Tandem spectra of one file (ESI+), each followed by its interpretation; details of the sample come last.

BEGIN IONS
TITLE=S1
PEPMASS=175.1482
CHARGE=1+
69.0707 21 C5H9+ loss of C8H10
81.0706 13 C6H9+ loss of C7H10
91.0547 13 C7H7+ loss of C6H12
95.0860 10 C7H11+ loss of C6H8
105.0703 35 C8H9+ loss of C5H10
107.0859 10 C8H11+ loss of C5H8
119.0857 94 C9H11+ loss of C4H8
133.1012 91 C10H13+ loss of C3H6
147.1169 15 C11H15+ loss of C2H4
175.1481 100 C13H19+ precursor
END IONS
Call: Composition C13H19+; not identified further. Collision energy 27.5.
Structure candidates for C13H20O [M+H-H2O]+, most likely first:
2,5,5-trimethyl-1,3,6,7-tetrahydronaphthalen-2-ol, CC1(O)CC=C2C(=CCCC2(C)C)C1 (0.12)
CC1=CC2=CC(O)CC(C)(C)C2CC1 (in silico) (0.03)
none of these (0.85)

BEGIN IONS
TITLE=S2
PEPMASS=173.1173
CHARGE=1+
55.0551 50 C4H7+ loss of C5H10O3
59.0500 15 C3H7O+ loss of C6H10O2
67.0550 100 C5H7+ loss of C4H10O3
81.0705 13 C6H9+ loss of C3H8O3
83.0498 37 C5H7O+ loss of C4H10O2
101.0602 29 C5H9O2+ loss of C4H8O
109.1015 62 C8H13+ loss of CH2O2 + H2O
111.0444 40 C6H7O2+ loss of C3H10O
129.0547 16 C6H9O3+ loss of C3H8
155.0703 28
END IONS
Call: Likely formula C9H16O3 ([M+H]+, ion C9H17O3+). Collision energy 27.5.

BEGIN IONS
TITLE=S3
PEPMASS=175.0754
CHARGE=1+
91.0548 12 C7H7+ loss of C4H4O2
115.0545 43 C9H7+ loss of C2H4O2
117.0701 10 C9H9+ loss of C2H2O2
119.0857 10 C9H11+ loss of C2O2
132.0570 10 C9H8O+•
133.1012 8
143.0491 8 C10H7O+ loss of CH4O
144.0569 12 C10H8O+•
160.0518 74 C10H8O2+•
175.0753 100 C11H11O2+ precursor
END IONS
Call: Composition C11H11O2+; not identified further. Collision energy 27.5.

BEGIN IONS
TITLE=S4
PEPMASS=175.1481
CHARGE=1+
91.0547 8 C7H7+ loss of C6H12
98.9846 7
105.0702 22 C8H9+ loss of C5H10
119.0857 94 C9H11+ loss of C4H8
133.1012 100 C10H13+ loss of C3H6
147.1167 7 C11H15+ loss of C2H4
175.1481 30 C13H19+ precursor
END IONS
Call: Composition C13H19+; not identified further. Collision energy 27.5.
Structure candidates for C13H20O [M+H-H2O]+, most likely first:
2,5,5-trimethyl-1,3,6,7-tetrahydronaphthalen-2-ol, CC1(O)CC=C2C(=CCCC2(C)C)C1 (0.12)
CC1=CC2=CC(O)CC(C)(C)C2CC1 (in silico) (0.03)
none of these (0.85)

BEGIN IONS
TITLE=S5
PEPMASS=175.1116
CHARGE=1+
91.0547 46 C7H7+ loss of C5H8O
105.0702 100 C8H9+ loss of C4H6O
117.0700 56 C9H9+ loss of C3H6O
119.0856 34 C9H11+ loss of C3H4O
129.0699 27 C10H9+ loss of C2H6O
131.0855 35 C10H11+ loss of C2H4O
133.1011 48 C10H13+ loss of C2H2O
142.0775 51 C11H10+•
157.1010 56 C12H13+ loss of H2O
175.1116 99 C12H15O+ precursor
END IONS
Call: Composition C12H15O+; not identified further. Collision energy 27.5.

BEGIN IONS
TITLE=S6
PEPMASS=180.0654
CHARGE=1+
119.0368 10 C7H5NO+•
134.0600 33 C8H8NO+ loss of CH2O2
137.0232 5 C7H5O3+ loss of C2H5N
162.0548 100 C9H8NO2+ loss of H2O
165.0183 28
180.0653 7 C9H10NO3+ precursor
END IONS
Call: Likely formula C9H9NO3 ([M+H]+, ion C9H10NO3+). Collision energy 27.5.

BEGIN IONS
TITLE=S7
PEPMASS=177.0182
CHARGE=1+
65.0393 20
68.9978 72 C3HO2+ loss of C6H4O2
79.0185 13 C5H3O+ loss of C4H2O3
89.0390 33 C7H5+ loss of C2O4
117.0337 57
121.0285 100 C7H5O2+ loss of C2O2
145.0283 68
149.0232 66 C8H5O3+ loss of CO
149.0596 18
177.0181 50 C9H5O4+ precursor
END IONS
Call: Composition C9H5O4+; not identified further. Collision energy 27.5.

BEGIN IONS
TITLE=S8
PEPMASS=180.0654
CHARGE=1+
89.0391 10 C7H5+ loss of C2H5NO3
98.9758 11
116.9861 8
117.0337 14 C8H5O+ loss of CH5NO2
135.0440 28 C8H7O2+ loss of CH3NO
145.0283 18 C9H5O2+ loss of H2O + NH3
163.0389 100 C9H7O3+ loss of NH3
180.0655 8 C9H10NO3+ precursor
END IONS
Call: Composition C9H10NO3+; not identified further. Collision energy 27.5.

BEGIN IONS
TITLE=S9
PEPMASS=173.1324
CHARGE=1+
91.0547 12 C7H7+ loss of C6H10
105.0702 8 C8H9+ loss of C5H8
117.0701 7 C9H9+ loss of C4H8
119.0857 7 C9H11+ loss of C4H6
129.0699 7 C10H9+ loss of C3H8
131.0856 100 C10H11+ loss of C3H6
143.0854 11 C11H11+ loss of C2H6
145.1011 21 C11H13+ loss of C2H4
158.1090 16 C12H14+•
173.1324 83 C13H17+ precursor
END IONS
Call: Composition C13H17+; not identified further. Collision energy 27.5.

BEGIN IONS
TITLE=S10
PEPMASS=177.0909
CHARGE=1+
65.0394 16 C5H5+ loss of C6H8O2
68.9979 54 C3HO2+ loss of C8H12
89.0391 22 C7H5+ loss of C4H8O2
106.0416 17 C7H6O+•
117.0337 31 C8H5O+ loss of C3H8O
121.0286 71 C7H5O2+ loss of C4H8
145.0283 37
149.0233 45
149.0598 16 C9H9O2+ loss of C2H4
177.0909 100 C11H13O2+ precursor
END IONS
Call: Composition C11H13O2+; not identified further. Collision energy 27.5.
Structure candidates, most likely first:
Methoxyeugenol, C=CCc1cc(OC)c(O)c(OC)c1 as [M+H-H2O]+ (0.13)
4-buta-1,3-dienyl-2-methoxyphenol, C=CC=Cc1ccc(O)c(OC)c1 as [M+H]+ (0.06)
none of these (0.81)

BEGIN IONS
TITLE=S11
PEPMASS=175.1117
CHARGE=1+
91.0547 26 C7H7+ loss of C5H8O
98.9846 24
105.0702 86 C8H9+ loss of C4H6O
119.0857 47 C9H11+ loss of C3H4O
131.0856 18 C10H11+ loss of C2H4O
133.1012 25 C10H13+ loss of C2H2O
142.0777 45 C11H10+•
147.1168 32 C11H15+ loss of CO
157.1011 46 C12H13+ loss of H2O
175.1117 100 C12H15O+ precursor
END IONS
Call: Composition C12H15O+; not identified further. Collision energy 27.5.

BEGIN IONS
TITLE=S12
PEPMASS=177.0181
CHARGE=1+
65.0394 23
68.9979 72 C3HO2+ loss of C6H4O2
79.0185 13 C5H3O+ loss of C4H2O3
81.0341 14
106.0416 6
111.0444 7
121.0286 100 C7H5O2+ loss of C2O2
149.0233 67 C8H5O3+ loss of CO
149.0594 6
177.0182 54 C9H5O4+ precursor
END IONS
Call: Composition C9H5O4+; not identified further. Collision energy 27.5.

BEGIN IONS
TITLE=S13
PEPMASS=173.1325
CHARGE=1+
91.0547 13 C7H7+ loss of C6H10
105.0702 9 C8H9+ loss of C5H8
117.0702 7 C9H9+ loss of C4H8
119.0855 7 C9H11+ loss of C4H6
129.0698 8 C10H9+ loss of C3H8
131.0856 100 C10H11+ loss of C3H6
143.0856 13 C11H11+ loss of C2H6
145.1011 20 C11H13+ loss of C2H4
158.1091 21 C12H14+•
173.1324 74 C13H17+ precursor
END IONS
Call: Composition C13H17+; not identified further. Collision energy 27.5.

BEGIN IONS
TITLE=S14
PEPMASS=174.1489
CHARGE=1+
55.0551 19 C4H7+ loss of C5H13NO2
69.0706 37 C5H9+ loss of C4H11NO2
70.9586 21
72.9378 16
98.9846 18
111.9847 17
132.9583 36
150.9688 48
156.1382 100 C9H18NO+ loss of H2O
174.1488 26 C9H20NO2+ precursor
END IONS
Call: Likely formula C9H19NO2 ([M+H]+, ion C9H20NO2+). Collision energy 27.5.
Structure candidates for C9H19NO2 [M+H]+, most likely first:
9-aminononanoic acid, NCCCCCCCCC(=O)O (0.49)
none of these (0.51)

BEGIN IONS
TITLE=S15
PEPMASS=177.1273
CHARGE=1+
91.0547 50 C7H7+ loss of C5H10O
93.0704 41 C7H9+ loss of C5H8O
98.9847 33
105.0702 72 C8H9+ loss of C4H8O
107.0858 48 C8H11+ loss of C4H6O
119.0858 56 C9H11+ loss of C3H6O
133.1012 97 C10H13+ loss of C2H4O
135.1169 38 C10H15+ loss of C2H2O
159.1168 66 C12H15+ loss of H2O
177.1274 100 C12H17O+ precursor
END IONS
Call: Composition C12H17O+; not identified further. Collision energy 27.5.

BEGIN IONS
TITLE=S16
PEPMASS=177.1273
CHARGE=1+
91.0548 46 C7H7+ loss of C5H10O
93.0704 49 C7H9+ loss of C5H8O
105.0704 48 C8H9+ loss of C4H8O
107.0859 46 C8H11+ loss of C4H6O
119.0855 42 C9H11+ loss of C3H6O
121.1010 29 C9H13+ loss of C3H4O
133.1010 65 C10H13+ loss of C2H4O
135.1167 33 C10H15+ loss of C2H2O
159.1167 96 C12H15+ loss of H2O
177.1273 100 C12H17O+ precursor
END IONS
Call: Composition C12H17O+; not identified further. Collision energy 27.5.

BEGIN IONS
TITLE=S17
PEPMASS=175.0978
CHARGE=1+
107.0608 2 C6H7N2+ loss of C3H4N2
133.0634 4 C7H7N3+•
133.0759 2 C8H9N2+ loss of CH2N2
134.0713 4 C7H8N3+ loss of C2H3N
146.0712 4 C8H8N3+ loss of CH3N
147.0664 7 C7H7N4+ loss of C2H4
148.0865 2 C8H10N3+ loss of HCN
158.0713 4 C9H8N3+ loss of NH3
159.0791 6 C9H9N3+•
175.0977 100 C9H11N4+ precursor
END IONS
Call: Composition C9H11N4+; not identified further. Collision energy 27.5.

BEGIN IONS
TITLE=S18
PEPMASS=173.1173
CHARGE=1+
55.0551 98 C4H7+ loss of C5H10O3
67.0550 97 C5H7+ loss of C4H10O3
72.9379 31
83.0498 89 C5H7O+ loss of C4H10O2
90.9483 24
101.0602 63 C5H9O2+ loss of C4H8O
109.1015 55 C8H13+ loss of CH2O2 + H2O
111.0444 100 C6H7O2+ loss of C3H10O
129.0546 48 C6H9O3+ loss of C3H8
155.0702 66
END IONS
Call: Likely formula C9H16O3 ([M+H]+, ion C9H17O3+). Collision energy 27.5.

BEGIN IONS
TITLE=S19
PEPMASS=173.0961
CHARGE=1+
91.0547 37 C7H7+ loss of C5H6O
105.0702 34 C8H9+ loss of C4H4O
117.0701 73 C9H9+ loss of C3H4O
129.0699 32 C10H9+ loss of C2H4O
130.0778 26 C10H10+•
131.0856 27 C10H11+ loss of C2H2O
145.1011 66 C11H13+ loss of CO
155.0853 27 C12H11+ loss of H2O
158.0725 23 C11H10O+•
173.0960 100 C12H13O+ precursor
END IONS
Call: Composition C12H13O+; not identified further. Collision energy 27.5.

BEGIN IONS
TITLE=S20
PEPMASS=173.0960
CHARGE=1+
91.0547 55 C7H7+ loss of C5H6O
105.0702 38 C8H9+ loss of C4H4O
115.0545 20 C9H7+ loss of C3H6O
117.0701 100 C9H9+ loss of C3H4O
129.0699 30 C10H9+ loss of C2H4O
130.0778 29 C10H10+•
131.0856 40 C10H11+ loss of C2H2O
145.1011 62 C11H13+ loss of CO
155.0853 23 C12H11+ loss of H2O
173.0961 72 C12H13O+ precursor
END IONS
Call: Composition C12H13O+; not identified further. Collision energy 27.5.
